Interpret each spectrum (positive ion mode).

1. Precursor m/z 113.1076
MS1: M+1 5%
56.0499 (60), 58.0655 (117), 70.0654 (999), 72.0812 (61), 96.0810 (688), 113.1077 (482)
Ion formula C6H13N2+; adduct and structure open. Retention 723 s. Collision energy 30.
Peak formulas, by exact mass: 56.0499 = C3H6N+ | 58.0655 = C3H8N+ | 70.0654 = C4H8N+ | 72.0812 = C4H10N+ | 96.0810 = C6H10N+ | 113.1077 = precursor

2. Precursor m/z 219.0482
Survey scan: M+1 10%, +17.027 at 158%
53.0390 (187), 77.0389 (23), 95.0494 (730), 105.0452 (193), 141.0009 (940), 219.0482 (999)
Likely formula C12H10O2S ([M+H]+, ion C12H11O2S+). Likely class: Benzene and substituted derivatives. Retention 724 s. Collision energy 30.
Peak formulas, by exact mass: 53.0390 = C4H5+ | 95.0494 = C6H7O+ | 141.0009 = C6H5O2S+ | 219.0482 = precursor
Ranked candidates for C12H10O2S [M+H]+: Diphenylsulfone, O=S(=O)(c1ccccc1)c1ccccc1 (0.47) | not listed (0.53)

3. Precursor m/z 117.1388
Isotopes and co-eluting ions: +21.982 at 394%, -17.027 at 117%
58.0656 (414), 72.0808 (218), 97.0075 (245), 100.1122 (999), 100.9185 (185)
Likely formula C6H16N2 ([M+H]+, ion C6H17N2+). Likely class: Organonitrogen compounds. Retention 724 s. Collision energy 30.
Peak formulas, by exact mass: 58.0656 = C3H8N+ | 72.0808 = C4H10N+ | 100.1122 = C6H14N+

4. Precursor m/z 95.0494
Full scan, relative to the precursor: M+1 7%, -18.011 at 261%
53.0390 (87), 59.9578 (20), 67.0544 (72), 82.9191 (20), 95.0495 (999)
Ion formula C6H7O+; adduct and structure open. Retention 725 s. Collision energy 30.
Peak formulas, by exact mass: 53.0390 = C4H5+ | 67.0544 = C5H7+ | 95.0495 = precursor

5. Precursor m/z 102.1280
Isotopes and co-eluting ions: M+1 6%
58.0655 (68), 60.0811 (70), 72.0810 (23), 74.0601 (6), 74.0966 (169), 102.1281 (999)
Likely formula C6H15N ([M+H]+, ion C6H16N+). Likely class: Organonitrogen compounds. Retention 725 s. Collision energy 30.
Peak formulas, by exact mass: 58.0655 = C3H8N+ | 60.0811 = C3H10N+ | 72.0810 = C4H10N+ | 74.0966 = C4H12N+ | 102.1281 = precursor
Ranked candidates for C6H15N [M+H]+: Triethylamine, CCN(CC)CC (0.39) | hexylamine, CCCCCCN (0.05) | not listed (0.56)

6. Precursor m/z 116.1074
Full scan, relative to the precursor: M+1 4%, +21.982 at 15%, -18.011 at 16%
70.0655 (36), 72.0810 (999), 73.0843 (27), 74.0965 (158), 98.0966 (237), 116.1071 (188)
Ion formula C6H14NO+; adduct and structure open. Retention 725 s. Collision energy 30.
Peak formulas, by exact mass: 72.0810 = C4H10N+ | 74.0965 = C4H12N+ | 98.0966 = C6H12N+ | 116.1071 = precursor

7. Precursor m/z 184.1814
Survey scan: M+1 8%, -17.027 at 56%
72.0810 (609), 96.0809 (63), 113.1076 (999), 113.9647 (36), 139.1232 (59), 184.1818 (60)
Ion formula C10H22N3+; adduct and structure open. Retention 726 s. Collision energy 30.
Peak formulas, by exact mass: 72.0810 = C4H10N+ | 96.0809 = C6H10N+ | 113.1076 = C6H13N2+ | 139.1232 = C8H15N2+ | 184.1818 = precursor

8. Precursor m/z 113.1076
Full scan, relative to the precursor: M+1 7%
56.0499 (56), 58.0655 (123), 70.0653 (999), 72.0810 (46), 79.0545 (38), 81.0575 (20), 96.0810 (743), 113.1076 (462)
Ion formula C6H13N2+; adduct and structure open. Retention 726 s. Collision energy 30.
Peak formulas, by exact mass: 56.0499 = C3H6N+ | 58.0655 = C3H8N+ | 70.0653 = C4H8N+ | 72.0810 = C4H10N+ | 96.0810 = C6H10N+ | 113.1076 = precursor

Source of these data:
Organism or sample type: Homo sapiens
Mass spectrometer: Thermo Q Exactive Plus Orbitrap
Time: time point 18
Material: jejunum lumen supernatant
Method: HILIC, positive mode
Sample metadata: factor: Time point 18
Data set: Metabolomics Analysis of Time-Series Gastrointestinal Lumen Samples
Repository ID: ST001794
